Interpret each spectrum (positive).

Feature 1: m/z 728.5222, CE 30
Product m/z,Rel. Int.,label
599.5016,0.42,C39H67O4+
559.4725,1.00,C36H63O4+
184.0737,0.58,C5H15NO4P+
182.9780,0.28,
180.2088,0.25,
173.9846,0.23,
170.0586,0.37,
Level 3: PC 32:3 | C40H74NO8P | [M+H]+. Eluted at 523 s.

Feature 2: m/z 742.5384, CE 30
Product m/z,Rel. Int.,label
184.0732,1.00,C5H15NO4P+
C41H77NO8P+; most likely C41H76NO8P as [M+H]+. No structure assigned. Likely class: Glycerophospholipids. Eluted at 529 s.

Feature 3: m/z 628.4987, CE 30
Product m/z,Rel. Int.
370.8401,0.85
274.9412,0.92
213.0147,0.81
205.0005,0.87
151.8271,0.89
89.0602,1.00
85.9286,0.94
Not annotated. Eluted at 528 s.

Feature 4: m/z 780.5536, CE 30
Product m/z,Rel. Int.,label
184.0733,1.00,C5H15NO4P+
C44H79NO8P+; most likely C44H78NO8P as [M+H]+. No structure assigned. Likely class: Glycerophospholipids. Eluted at 530 s.

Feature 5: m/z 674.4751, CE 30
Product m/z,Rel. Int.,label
534.4500,0.14,C33H60NO4+
533.4569,1.00,C34H61O4+
491.6828,0.12,
206.8496,0.12,
164.1720,0.11,
128.9003,0.13,
74.0602,0.11,C3H8NO+
Level 3: PE 31:2 | C36H68NO8P | [M+H]+. Eluted at 523 s.

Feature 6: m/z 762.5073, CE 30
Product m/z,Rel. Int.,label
622.4919,0.13,
621.4872,1.00,C41H65O4+
337.2736,0.45,C21H37O3+
335.2595,0.21,C24H33N+•
320.0789,0.14,
203.1790,0.14,C15H23+
184.0742,0.22,
183.1175,0.12,
133.1018,0.16,C10H13+
131.0854,0.18,C10H11+
131.0715,0.11,
107.0859,0.13,C8H11+
95.0855,0.27,C7H11+
93.0698,0.19,C7H9+
81.0700,0.13,C6H9+
Ion formula C43H73NO8P+; adduct and structure open. Likely class: Glycerophospholipids. Eluted at 526 s.

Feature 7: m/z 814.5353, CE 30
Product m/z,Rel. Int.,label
814.5346,0.17,precursor
756.4648,0.03,
755.4625,0.32,C42H69NaO8P+
632.4724,0.10,
631.4693,1.00,
609.4874,0.11,C40H65O4+
487.2226,0.04,
325.2738,0.06,C20H37O3+
184.0734,0.06,
146.9816,0.56,C2H5NaO4P+
86.0963,0.21,C5H12N+
C45H78NNaO8P+; most likely C45H78NO8P as [M+Na]+. No structure assigned. Likely class: Glycerophospholipids. Eluted at 526 s.

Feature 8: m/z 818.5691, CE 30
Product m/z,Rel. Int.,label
184.0732,1.00,C5H15NO4P+
86.0964,0.04,C5H12N+
C47H81NO8P+; most likely C47H80NO8P as [M+H]+. No structure assigned. Likely class: Glycerophospholipids. Eluted at 526 s.

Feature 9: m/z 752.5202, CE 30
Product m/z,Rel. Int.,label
752.5153,0.27,precursor
693.4426,0.37,
583.4683,0.06,
569.4534,0.77,
547.4709,0.31,C35H63O4+
530.4921,0.05,C35H64NO2+
261.8360,0.05,
184.0741,0.12,
170.0584,0.06,
146.9817,1.00,C2H5NaO4P+
95.0856,0.05,C7H11+
86.0961,0.27,C5H12N+
79.1087,0.05,
C40H76NNaO8P+; most likely C40H76NO8P as [M+Na]+. No structure assigned. Likely class: Glycerophospholipids. Eluted at 524 s.

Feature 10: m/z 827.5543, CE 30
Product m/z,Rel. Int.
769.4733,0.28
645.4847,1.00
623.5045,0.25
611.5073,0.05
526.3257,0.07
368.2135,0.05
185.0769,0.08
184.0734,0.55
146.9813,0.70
Unknown. Eluted at 527 s.

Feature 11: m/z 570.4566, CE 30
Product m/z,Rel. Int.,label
371.2258,0.24,C16H35O9+
208.1270,0.27,
177.1122,0.50,C8H17O4+
133.0860,0.95,C6H13O3+
89.0595,1.00,C4H9O2+
86.9542,0.24,
C29H64NO9+; most likely C29H60O9 as [M+NH4]+. No structure assigned. Likely class: Organooxygen compounds. Eluted at 525 s.
Structure candidates for C29H60O9 [M+NH4]+, most likely first: CCCCCCCCCCCC(C)OCCOCCOCCOCCOCCOCCOCCOCCO 0.26 | CCCCCCCCCCCCCOCCOCCOCCOCCOCCOCCOCCOCCO 0.14 | CCCCCCCCCCC(CC)OCCOCCOCCOCCOCCOCCOCCOCCO (in silico) 0.04 | CCCCCCC(CCCCCC)OCCOCCOCCOCCOCCOCCOCCOCCO (in silico) 0.03 | other 0.53

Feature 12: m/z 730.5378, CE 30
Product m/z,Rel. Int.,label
184.0733,1.00,C5H15NO4P+
Ion formula C40H77NO8P+; adduct and structure open. Likely class: Glycerophospholipids. Eluted at 526 s.

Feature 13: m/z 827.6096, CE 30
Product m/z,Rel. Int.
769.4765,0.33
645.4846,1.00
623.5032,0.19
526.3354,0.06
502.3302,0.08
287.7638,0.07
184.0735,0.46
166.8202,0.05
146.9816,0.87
No confident match or formula. Eluted at 530 s.

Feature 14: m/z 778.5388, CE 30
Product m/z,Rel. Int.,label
609.4908,0.06,
284.1982,0.05,C12H31NO4P+
268.1954,0.05,
184.0732,1.00,C5H15NO4P+
131.8500,0.06,
119.8804,0.05,
[M+H]+ of PC 36:6, C44H76NO8P (rule-based lipid annotation). Eluted at 527 s.

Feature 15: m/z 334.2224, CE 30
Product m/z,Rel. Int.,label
178.1090,0.52,
149.0585,0.44,C9H9O2+
131.0702,0.66,C6H11O3+
113.0602,0.67,C6H9O2+
101.0598,1.00,C5H9O2+
97.0646,0.91,C6H9O+
69.0698,0.67,C5H9+
Ion formula C16H32NO6+; adduct and structure open. Eluted at 523 s.

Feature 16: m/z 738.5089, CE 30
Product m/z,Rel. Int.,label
598.4948,0.18,
597.4889,1.00,
382.2174,0.14,
311.3274,0.11,
214.2477,0.12,
164.9102,0.14,
121.1012,0.12,C9H13+
95.0854,0.20,C7H11+
81.0701,0.19,C6H9+
Level 3: PE 36:5 | C41H72NO8P | [M+H]+. Eluted at 528 s.

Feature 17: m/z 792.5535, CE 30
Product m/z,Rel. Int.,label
184.0734,1.00,C5H15NO4P+
86.0963,0.03,
Tentative composition C45H79NO8P+. Eluted at 527 s.

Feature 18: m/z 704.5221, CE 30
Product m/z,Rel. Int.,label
184.0731,1.00,C5H15NO4P+
[M+H]+ of PC 30:1, C38H74NO8P (rule-based lipid annotation). Eluted at 526 s.

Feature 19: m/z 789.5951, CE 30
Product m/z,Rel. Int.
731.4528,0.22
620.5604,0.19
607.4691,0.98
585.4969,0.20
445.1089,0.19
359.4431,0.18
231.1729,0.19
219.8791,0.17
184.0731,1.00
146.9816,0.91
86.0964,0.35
Unknown. Eluted at 526 s.

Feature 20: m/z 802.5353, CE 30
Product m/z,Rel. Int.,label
755.4512,0.04,
744.4673,0.24,C41H70NaO8P+•
743.4592,0.07,C41H69NaO8P+
632.4744,0.07,
631.4742,0.09,
620.4719,0.75,
619.4691,0.24,
598.4940,0.11,
597.4872,0.03,
575.7101,0.03,
414.7170,0.03,
185.0764,0.03,
184.0732,1.00,
184.0525,0.05,
147.9857,0.04,
146.9816,0.78,C2H5NaO4P+
86.0962,0.26,C5H12N+
Ion formula C44H78NNaO8P+; adduct and structure open. Likely class: Glycerophospholipids. Eluted at 526 s.

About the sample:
Mass spectrometer: Thermo Orbitrap ID-X Tribrid
Sample: method: positive mode lipidomics, C18; run type: pooled QC; chromatography: Reversed phase; Thermo Accucore Vanquish C18+ UHPLC (100 x 2.1mm, 1.5um); material: Worms
Project: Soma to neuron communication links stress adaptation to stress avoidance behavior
